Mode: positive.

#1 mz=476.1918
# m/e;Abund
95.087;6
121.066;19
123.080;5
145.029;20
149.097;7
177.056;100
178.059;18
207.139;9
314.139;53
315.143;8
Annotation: Composition C24H30NO9+; not identified further. (p = 1.00). Retention 3.6 min.
Peak assignments: m/z 314.139 C15H22O7+•; m/z 207.139 C13H19O2+; m/z 177.056 C10H9O3+; m/z 149.097 C10H13O+; m/z 145.029 C9H5O2+; m/z 121.066 C8H9O+

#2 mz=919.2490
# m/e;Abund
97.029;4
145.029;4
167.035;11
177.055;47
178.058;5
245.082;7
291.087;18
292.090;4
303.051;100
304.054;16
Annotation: Composition C42H47O23+; not identified further. Class: Flavonoids. (p = 1.00). Retention 4.1 min.
Peak assignments: m/z 303.051 C15H11O7+; m/z 291.087 C15H15O6+; m/z 245.082 C14H13O4+; m/z 177.055 C10H9O3+; m/z 167.035 C8H7O4+; m/z 145.029 C9H5O2+; m/z 97.029 C5H5O2+

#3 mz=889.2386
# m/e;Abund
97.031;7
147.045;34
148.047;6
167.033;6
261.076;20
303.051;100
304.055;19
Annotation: Composition C41H45O22+; not identified further. (p = 0.99). Retention 4.2 min.
Peak assignments: m/z 303.051 C15H11O7+; m/z 147.045 C9H7O2+

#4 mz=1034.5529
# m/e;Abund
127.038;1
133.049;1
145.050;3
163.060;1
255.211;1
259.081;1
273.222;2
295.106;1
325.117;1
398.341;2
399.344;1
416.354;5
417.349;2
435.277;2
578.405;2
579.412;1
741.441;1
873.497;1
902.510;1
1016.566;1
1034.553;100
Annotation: Level 3: related to the [M+H]+ ion of a known compound, CC1CCC2(OC1)OC1CC3C4CCC5CC(OC6OC(CO)C(OC7OC(COC8OCC(O)C(O)C8O)C(OC8OC(CO)C(O)C(O)C8O)C(O)C7O)C(O)C6O)CCC5(C)C4CCC3(C)C1C2C, with +HN -O (-0.9840 Da). Likely C50H83NO21, observed as [M+H]+. Treat the relationship as a lead only. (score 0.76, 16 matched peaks). Retention 4.5 min.
Peak assignments: m/z 1034.553 C50H84NO21+ precursor; m/z 579.412 C30H59O10+; m/z 416.354 C27H46NO2+; m/z 325.117 C15H19NO7+•; m/z 273.222 C19H29O+; m/z 163.060 C6H11O5+; m/z 145.050 C6H9O4+

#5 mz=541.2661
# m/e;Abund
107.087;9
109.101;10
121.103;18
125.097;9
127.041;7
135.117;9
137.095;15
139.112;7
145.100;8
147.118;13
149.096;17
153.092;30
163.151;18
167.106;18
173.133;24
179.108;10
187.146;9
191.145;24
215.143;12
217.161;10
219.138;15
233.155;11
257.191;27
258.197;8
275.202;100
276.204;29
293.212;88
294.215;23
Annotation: Composition C27H41O11+; not identified further. (p = 0.98). Retention 4.9 min.
Peak assignments: m/z 275.202 C18H27O2+; m/z 257.191 C18H25O+; m/z 233.155 C15H21O2+; m/z 219.138 C14H19O2+; m/z 215.143 C15H19O+; m/z 191.145 C13H19O+; m/z 179.108 C11H15O2+; m/z 173.133 C13H17+; m/z 153.092 C9H13O2+; m/z 149.096 C10H13O+; m/z 147.118 C11H15+; m/z 139.112 C9H15O+; m/z 135.117 C10H15+; m/z 125.097 C8H13O+; m/z 121.103 C9H13+; m/z 109.101 C8H13+; m/z 107.087 C8H11+

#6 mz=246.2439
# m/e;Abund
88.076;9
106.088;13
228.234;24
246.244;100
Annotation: Composition C14H32NO2+; not identified further. (p = 1.00). Retention 5.0 min.
Peak assignments: m/z 246.244 C14H32NO2+ precursor; m/z 228.234 C14H30NO+ (loss of H2O)

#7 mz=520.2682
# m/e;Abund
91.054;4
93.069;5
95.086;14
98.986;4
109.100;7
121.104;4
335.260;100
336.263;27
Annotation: Composition C24H43NO9P+; not identified further. Class: Glycerophospholipids. (p = 0.99). Retention 6.2 min.
Peak assignments: m/z 335.260 C21H35O3+ (loss of C3H8NO6P); m/z 98.986 H4O4P+; m/z 95.086 C7H11+; m/z 91.054 C7H7+

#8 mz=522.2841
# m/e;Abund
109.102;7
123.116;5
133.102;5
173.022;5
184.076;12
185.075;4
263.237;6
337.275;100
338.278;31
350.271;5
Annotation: Composition C24H45NO9P+; not identified further. (p = 0.99). Retention 6.5 min.
Peak assignments: m/z 350.271 C21H36NO3+ (loss of C3H9O6P); m/z 337.275 C21H37O3+ (loss of C3H8NO6P); m/z 173.022 C3H10O6P+; m/z 133.102 C10H13+; m/z 109.102 C8H13+

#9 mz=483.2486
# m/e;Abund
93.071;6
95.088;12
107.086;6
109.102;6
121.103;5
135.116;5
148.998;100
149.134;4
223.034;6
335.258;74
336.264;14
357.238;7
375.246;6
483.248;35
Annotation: Ion C23H41NaO7P+, likely [M+Na]+ of C23H41O7P; structure open. (p = 0.99). Retention 7.0 min.
Peak assignments: m/z 483.248 C23H41NaO7P+ precursor; m/z 335.258 C19H36NaO3+ (loss of C4H5O4P); m/z 148.998 C2H7NaO4P+; m/z 109.102 C8H13+; m/z 107.086 C8H11+; m/z 93.071 C7H9+
Structure candidates for C23H41O7P [M+Na]+, most likely first: 43% CCC=CCC=CCC=CCCCCCCCC(=O)OCC(O)COP(=O)(O)OCC; 3% CCC=CCC=CCC=CCCCCCCCC(=O)OC(CO)COP(=O)(O)OCC (in silico); 54% something else

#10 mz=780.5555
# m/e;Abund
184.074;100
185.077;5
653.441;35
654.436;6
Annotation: PC 36:5, C44H78NO8P, [M+H]+; phosphatidylcholine by its class-specific fragments. Retention 9.3 min.
Peak assignments: m/z 184.074 C5H15NO4P+

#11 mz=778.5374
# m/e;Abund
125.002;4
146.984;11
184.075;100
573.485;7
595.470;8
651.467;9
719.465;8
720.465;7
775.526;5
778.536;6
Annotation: Lipid PC 36:6 (C44H76NO8P, [M+H]+); chains and positions are not fixed. (p = 0.98). Retention 10.4 min.
Peak assignments: m/z 778.536 C44H77NO8P+ precursor; m/z 720.465 C40H67NO8P+ (loss of C4H10); m/z 184.075 C5H15NO4P+

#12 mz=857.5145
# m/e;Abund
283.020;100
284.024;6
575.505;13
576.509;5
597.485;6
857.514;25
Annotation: Ion C43H79NaO13P+, likely [M+Na]+ of C43H79O13P; structure open. Class: Glycerophospholipids. (p = 0.98). Retention 13.1 min.
Peak assignments: m/z 857.514 C43H79NaO13P+ precursor; m/z 283.020 C6H13NaO9P+

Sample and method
Sample origin: Solanum lycopersicum
Mass spectrometer: maXis
Setting: Farmer's Market
Treatment: fresh
Material: tomato fruit
Origin: USA
Extract: ethanol-water (19:1)
Strain: cherry tomato
Method: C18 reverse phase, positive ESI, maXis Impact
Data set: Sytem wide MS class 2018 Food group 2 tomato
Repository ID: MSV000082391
